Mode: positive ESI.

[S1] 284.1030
102.9145 14
130.0648 21
167.0598 54 C11H7N2+
185.0708 852 C11H9N2O+ loss of C4H5NO2
213.0422 21
213.0656 563 C12H9N2O2+ loss of C3H5NO
223.1680 18
223.1887 27
238.0974 999 C14H12N3O+ loss of CH2O2
238.1204 17
238.1253 36
269.9783 15
284.1024 286 precursor
Identity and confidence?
C15H14N3O3+; most likely C15H13N3O3 as [M+H]+. No structure assigned. Estimated probability 1.00. RT 4.0 min.
Candidates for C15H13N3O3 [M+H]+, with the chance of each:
  2-(9H-pyrido[3,4-b]indole-3-carbonylamino)propanoic acid, CC(NC(=O)c1cc2c(cn1)[nH]c1ccccc12)C(=O)O 0.29
  CC(NC(=O)c1nccc2c1[nH]c1ccccc12)C(=O)O (in silico) 0.15
  something else 0.56

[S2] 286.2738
57.0705 54 C4H9+
58.0657 33
70.0657 22
71.0861 35
72.0812 15
85.1015 16
86.0605 161 C4H8NO+
100.0760 244 C5H10NO+
104.0709 20
118.0863 37
226.2528 16
268.2631 999 C17H34NO+ loss of H2O
286.2740 345 precursor
Identity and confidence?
C17H36NO2+; most likely C17H35NO2 as [M+H]+. No structure assigned. Estimated probability 0.90. RT 4.2 min.

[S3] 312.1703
84.0809 29
85.0401 29
86.0969 122 C5H12N+
113.1074 36
130.0651 265 C9H8N+
141.1021 53 C7H13N2O+
143.0728 106 C10H9N+•
144.0808 893 C10H10N+
154.0649 253 C11H8N+
156.0805 74 C11H10N+
171.0919 214 C11H11N2+
172.0993 28
182.0600 999 C12H8NO+
183.0916 69 C12H11N2+
199.0863 192 C12H11N2O+
239.1547 30
267.1493 150 C17H19N2O+ loss of CH3NO
284.0645 37
284.1753 30
295.1442 71 C18H19N2O2+ loss of NH3
297.0343 34
312.1700 399 precursor
Which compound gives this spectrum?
Composition C18H22N3O2+; not identified further. Estimated probability 1.00. RT 3.8 min.

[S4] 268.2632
57.0706 48 C4H9+
58.0658 24 C3H8N+
70.0656 129 C4H8N+
71.0859 22 C5H11+
86.0605 170 C4H8NO+
100.0760 311 C5H10NO+
130.1451 9
132.8409 11
136.0619 19
268.2632 999 precursor
What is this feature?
Composition C17H34NO+; not identified further. Estimated probability 1.00. RT 4.2 min.

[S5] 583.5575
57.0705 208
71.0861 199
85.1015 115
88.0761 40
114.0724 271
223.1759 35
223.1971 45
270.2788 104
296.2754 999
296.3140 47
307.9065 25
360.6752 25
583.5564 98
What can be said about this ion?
Unknown. RT 4.0 min.

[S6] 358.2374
60.9088 31
69.0340 101 C4H5O+
74.0971 53 C4H12N+
105.0701 868 C8H9+
112.0113 28
113.0232 39
122.0965 657 C8H12N+
166.9246 32
169.1222 127 C10H17O2+
218.8834 192
237.1483 999 C14H21O3+
284.7560 30
288.2322 33
300.1761 31
303.3101 48
Identity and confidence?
Composition C22H32NO3+; not identified further. Estimated probability 0.98. RT 4.1 min.

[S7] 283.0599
55.0184 32
141.0700 133
153.0695 32
169.0646 649 C12H9O+
171.0807 18
177.0179 160 C9H5O4+
185.0597 15
195.0436 64 C13H7O2+ loss of C3H4O3
197.0595 928 C13H9O2+ loss of C3H2O3
199.0749 24
201.0537 22
223.0384 23
223.1814 35
224.0478 26
225.0544 185 C14H9O3+ loss of C2H2O2
227.0697 201 C14H11O3+ loss of C2O2
240.0412 202 C14H8O4+•
253.0490 179 C15H9O4+ loss of CH2O
255.0649 391 C15H11O4+ loss of CO
268.0364 44
268.9754 104
283.0598 999 precursor
Which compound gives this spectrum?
Composition C16H11O5+; not identified further. Estimated probability 1.00. RT 3.8 min.

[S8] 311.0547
73.8752 62
100.9056 55
130.0652 95
149.8599 62
153.0693 96
169.0643 250
181.0642 602 C13H9O+
197.0597 399 C13H9O2+
209.0594 172 C14H9O2+
223.0365 70
225.0544 350 C14H9O3+ loss of C3H2O3
253.0494 673 C15H9O4+ loss of C2H2O2
255.0647 115 C15H11O4+ loss of C2O2
256.0206 70
281.0441 999 C16H9O5+ loss of CH2O
283.0588 150
296.0313 226
303.3433 73
311.0532 323 precursor
What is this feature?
C17H11O6+; most likely C17H10O6 as [M+H]+. No structure assigned. Likely class: Isoflavonoids. Estimated probability 0.94. RT 4.1 min.
Candidates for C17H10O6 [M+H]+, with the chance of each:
  Flemichapparin C, COc1ccc2c(c1)oc(=O)c1c3cc4c(cc3oc21)OCO4 0.12
  Cc1c(O)ccc2c1oc(=O)c1c3cc4c(cc3oc21)OCO4 (in silico) 0.05
  Cc1ccc2c(c1)oc(=O)c1c3cc4c(c(O)c3oc21)OCO4 (in silico) 0.04
  Cc1cc2c(cc1O)oc(=O)c1c3cc4c(cc3oc21)OCO4 (in silico) 0.04
  COc1cccc2c1c(O)c1c3c(cc4c(c32)OCO4)C(=O)O1 0.04
  something else 0.71

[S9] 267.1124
54.9050 24
80.0452 28
104.0500 57 C7H6N+
130.0648 230 C9H8N+
150.0550 63 C8H8NO2+
150.0916 109
206.0836 33
223.1759 64
249.1018 999 C16H13N2O+ loss of H2O
249.1317 41
267.1131 63 precursor
What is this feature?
C16H15N2O2+; most likely C16H14N2O2 as [M+H]+. No structure assigned. Estimated probability 0.98. RT 4.0 min.
Candidates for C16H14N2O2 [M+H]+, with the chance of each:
  2-(1H-indol-3-ylmethylamino)benzoic acid, O=C(O)c1ccccc1NCc1c[nH]c2ccccc12 0.14
  something else 0.86

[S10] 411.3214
56.0501 35
72.0813 101 C4H10N+
74.0606 32
83.0497 38
98.0604 170 C5H8NO+
107.0857 19
126.0546 21
136.1122 67 C9H14N+
142.0858 15
144.0655 75 C6H10NO3+
154.1227 40
164.1069 54 C10H14NO+
182.1178 110 C10H16NO2+
182.1901 999 C12H24N+
200.1279 531 C10H18NO3+
221.0590 24
246.2213 14
317.2945 41 C21H37N2+ loss of C2H6O4
345.2896 24
363.3008 50 C22H39N2O2+ loss of CH4O2
381.3104 354 C22H41N2O3+ loss of CH2O
411.3210 368 precursor
Identity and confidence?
Composition C23H43N2O4+; not identified further. Estimated probability 0.97. RT 4.2 min.

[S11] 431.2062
107.0857 244 C8H11+
112.9269 36
119.0856 999 C9H11+
135.0807 340 C9H11O+
189.9357 45
422.8529 39
Which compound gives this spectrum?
Composition C24H31O7+; not identified further. Estimated probability 0.98. RT 3.8 min.

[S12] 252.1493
104.1067 13
123.0917 999 C7H11N2+
130.0651 929 C9H8N+
135.0916 19
226.1658 12
236.8581 10
252.1494 279 precursor
What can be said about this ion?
C16H18N3+; most likely C16H17N3 as [M+H]+. No structure assigned. Estimated probability 0.99. RT 3.9 min.

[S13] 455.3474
56.0501 44 C3H6N+
74.0606 70 C3H8NO+
81.0703 60 C6H9+
83.0495 23 C5H7O+
96.0811 25 C6H10N+
98.0603 56 C5H8NO+
107.0858 20
109.0651 21 C7H9O+
136.1120 124 C9H14N+
138.0912 24 C8H12NO+
138.1276 41 C9H16N+
164.1069 502 C10H14NO+
182.1174 102 C10H16NO2+
184.0961 14
200.1280 152 C10H18NO3+
240.1597 28 C13H22NO3+
255.1699 495 C13H23N2O3+
256.2268 216 C15H30NO2+
326.2317 17
338.2690 25 C20H36NO3+
437.3374 27 C25H45N2O4+ loss of H2O
455.3472 999 precursor
Identity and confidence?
Composition C25H47N2O5+; not identified further. Estimated probability 0.98. RT 3.9 min.

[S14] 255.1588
57.0705 166 C4H9+
59.0498 31
83.0861 31
95.0859 92 C7H11+
107.0858 33
109.1013 301 C8H13+
111.0807 44 C7H11O+
123.1172 53 C9H15+
125.0963 63 C8H13O+
135.0808 75 C9H11O+
137.0961 125 C9H13O+
139.0752 186 C8H11O2+
149.1326 161 C11H17+
151.1116 33
151.1479 177 C11H19+
153.0912 35
167.1427 142 C11H19O+ loss of C3H4O3
175.1482 34
191.1428 49 C13H19O+ loss of CH2O2 + H2O
195.1170 33
195.1378 999 C12H19O2+ loss of C2H4O2
199.0971 29
What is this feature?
C14H23O4+; most likely C14H22O4 as [M+H]+. No structure assigned. Estimated probability 0.91. RT 4.1 min.

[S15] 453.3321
56.0500 57 C3H6N+
80.0354 47
81.0703 65 C6H9+
98.0603 156 C5H8NO+
136.1121 153 C9H14N+
164.1074 423 C10H14NO+
214.7664 60
238.1431 52 C13H20NO3+
253.1549 503 C13H21N2O3+
254.2118 279 C15H28NO2+
276.7321 52
299.0120 54
303.3426 67
351.7338 54
356.9659 53
435.3234 56
453.3314 999 precursor
What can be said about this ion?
Composition C25H45N2O5+; not identified further. Estimated probability 0.96. RT 4.1 min.

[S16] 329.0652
141.0699 16
169.0647 142 C12H9O+
177.0181 53 C9H5O4+
181.0649 12
195.0439 13
197.0597 271 C13H9O2+
225.0548 52 C14H9O3+
227.0699 74 C14H11O3+
240.0412 46
253.0495 70 C15H9O4+ loss of C2H4O3
255.0649 158 C15H11O4+ loss of C2H2O3
268.0368 22
283.0598 999 C16H11O5+ loss of CH2O2
296.0313 314
311.0547 149 C17H11O6+ loss of H2O
Identity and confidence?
C17H13O7+; most likely C17H12O7 as [M+H]+. No structure assigned. Estimated probability 0.96. RT 3.8 min.

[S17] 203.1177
57.0704 32 C4H9+
119.0605 475 C7H7N2+ loss of C5H8O
122.0680 35
133.0760 46 C8H9N2+ loss of C4H6O
147.0553 186 C8H7N2O+ loss of C4H8
147.0913 26 C9H11N2+ loss of C3H4O
147.1168 36 C11H15+ loss of CN2O
161.1313 27
174.0783 185 C10H10N2O+•
185.1069 36 C12H13N2+ loss of H2O
185.1331 46
203.1180 999 precursor
Identity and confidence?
Composition C12H15N2O+; not identified further. Estimated probability 0.95. RT 3.8 min.
Candidates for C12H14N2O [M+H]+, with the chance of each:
  N-(2-cyanophenyl)-2-methylbutanamide, CCC(C)C(=O)Nc1ccccc1C#N 0.32
  N-(2-cyanophenyl)pentanamide, CCCCC(=O)Nc1ccccc1C#N 0.08
  something else 0.60

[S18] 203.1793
55.0549 50 C4H7+
57.0705 41 C4H9+
67.0547 100 C5H7+
69.0703 71 C5H9+
81.0704 296 C6H9+
83.0858 35 C6H11+
91.0544 48 C7H7+
93.0701 116 C7H9+
95.0859 768 C7H11+
105.0701 292 C8H9+ loss of C7H14
107.0858 280 C8H11+ loss of C7H12
109.1014 583 C8H13+ loss of C7H10
119.0857 483 C9H11+ loss of C6H12
121.1013 202 C9H13+ loss of C6H10
123.1167 135 C9H15+ loss of C6H8
133.1010 434 C10H13+ loss of C5H10
135.1170 39 C10H15+ loss of C5H8
147.1168 409 C11H15+ loss of C4H8
161.1327 341 C12H17+ loss of C3H6
175.1483 115 C13H19+ loss of C2H4
185.1320 69
203.1792 999 precursor
Best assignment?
Composition C15H23+; not identified further. Estimated probability 1.00. RT 4.1 min.

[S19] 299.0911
79.0547 334 C6H7+
91.0543 223 C7H7+
103.0546 999 C8H7+
107.0493 655 C7H7O+
131.0490 120 C9H7O+
135.0442 74 C8H7O2+
155.0855 85 C12H11+
163.0389 240 C9H7O3+
167.0337 129 C8H7O4+
181.0492 598 C9H9O4+
181.0652 244 C13H9O+
193.0494 241 C10H9O4+
209.0598 395 C14H9O2+ loss of C3H6O3
213.0909 124 C14H13O2+ loss of C3H2O3
223.1802 93
226.0616 71
239.0697 133 C15H11O3+ loss of C2H4O2
241.0854 163 C15H13O3+ loss of C2H2O2
269.0804 166 C16H13O4+ loss of CH2O
271.0962 165 C16H15O4+ loss of CO
285.0283 76
299.0939 58 precursor
What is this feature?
Composition C17H15O5+; not identified further. Estimated probability 1.00. RT 3.8 min.

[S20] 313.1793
60.0135 29
116.1155 34
145.0653 68 C10H9O+
157.1011 96 C12H13+
159.0802 999 C11H11O+
185.0967 194 C13H13O+
187.8066 35
222.7756 75
241.7922 34
252.1498 96
267.1741 56 C19H23O+ loss of CH2O2
313.1794 727 precursor
Best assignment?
Composition C20H25O3+; not identified further. Estimated probability 1.00. RT 4.0 min.

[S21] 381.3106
56.0501 39 C3H6N+
72.0813 41 C4H10N+
74.0606 32 C3H8NO+
83.0496 59 C5H7O+
96.0811 14
98.0603 325 C5H8NO+
107.0857 18
126.0550 34 C6H8NO2+
126.0914 13
136.1120 77 C9H14N+
138.1274 10
144.0654 35 C6H10NO3+
154.1225 56 C9H16NO+
164.1069 201 C10H14NO+
181.1333 281 C10H17N2O+
182.1177 60 C10H16NO2+
182.1902 685 C12H24N+
200.1279 134 C10H18NO3+
307.2375 10
317.2947 16
363.3000 97 C22H39N2O2+ loss of H2O
381.3105 999 precursor
Annotation?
C22H41N2O3+; most likely C22H40N2O3 as [M+H]+. No structure assigned. Estimated probability 0.87. RT 4.2 min.
Candidates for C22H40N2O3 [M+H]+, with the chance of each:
  CC1(C)CC2(CC(C)(C)N1O)OC1(CCCCCCCCCCC1)NC2=O 0.29
  CC1(C)CC2(CC(C)(CO)N1)OC1(CCCCCCCCCCC1)NC2=O (in silico) 0.04
  something else 0.67

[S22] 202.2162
57.0705 999 C4H9+
71.0862 534 C5H11+
85.1014 229 C6H13+
202.2167 512 precursor
Annotation?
Composition C12H28NO+; not identified further. Estimated probability 1.00. RT 4.0 min.

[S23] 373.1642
119.0493 77 C8H7O+
129.0702 121 C10H9+
137.0597 999 C8H9O2+
151.0754 621 C9H11O2+
157.0644 223 C11H9O+
161.0594 75 C10H9O2+
163.0748 125 C10H11O2+
175.0753 82 C11H11O2+
189.0905 437 C12H13O2+
193.0641 76 C14H9O+
193.1007 95 C15H13+
221.0592 157
221.0960 151 C16H13O+
222.1428 92
225.0906 139 C15H13O2+
249.0904 106
253.0858 193 C16H13O3+
253.1218 442 C17H17O2+
267.1006 176
281.1177 123 C18H17O3+ loss of C3H8O3
285.1123 427 C17H17O4+ loss of C4H8O2
313.1422 156
What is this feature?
C21H25O6+; most likely C21H24O6 as [M+H]+. No structure assigned. Estimated probability 0.93. RT 3.9 min.

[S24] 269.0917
57.0704 21
67.0547 35
69.0705 66
81.0703 65
83.0858 49
93.0704 23
95.0859 69
97.0651 26
109.1012 37
111.0814 17
133.1014 18
135.1160 51
149.1328 36
181.0759 22
195.0914 56 C13H11N2+ loss of C2H2O3
196.0753 138 C13H10NO+ loss of C2H3NO2
223.0864 21
241.0970 999 C14H13N2O2+ loss of CO
251.1998 35
269.0915 473 precursor
Best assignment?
Composition C15H13N2O3+; not identified further. Estimated probability 1.00. RT 4.2 min.

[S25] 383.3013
60.0561 106
69.0705 57 C5H9+
70.0657 429 C4H8N+
72.0811 52 C4H10N+
83.0858 75 C6H11+
95.0857 46 C7H11+
109.1011 52 C8H13+
112.0873 239 C5H10N3+
113.0709 43 C5H9N2O+
114.1025 49 C5H12N3+
115.0865 158 C5H11N2O+
116.0708 345 C5H10NO2+
121.1018 34 C9H13+
130.0971 99 C5H12N3O+
135.1166 35 C10H15+
158.0922 548 C6H12N3O2+
175.1190 360 C6H15N4O2+
303.3106 38
323.2677 61
324.2516 202 C17H32N4O2+•
366.2752 157 C20H36N3O3+ loss of NH3
383.3009 999 precursor
Annotation?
C20H39N4O3+; most likely C20H38N4O3 as [M+H]+. No structure assigned. Likely class: Carboxylic acids and derivatives. Estimated probability 0.97. RT 4.0 min.

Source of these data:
Organism: Pseudomonas donghuensis
MS platform: Q Exactive HF
Study design: Non-targeted metabolomics compares Pseudomonas donghuensis SVBP6 wild type with a mutant strain, sampled at different growth phases, to find a fungistatic metabolite. Medium-only controls and blanks are included.
Strain: SVBP6
Data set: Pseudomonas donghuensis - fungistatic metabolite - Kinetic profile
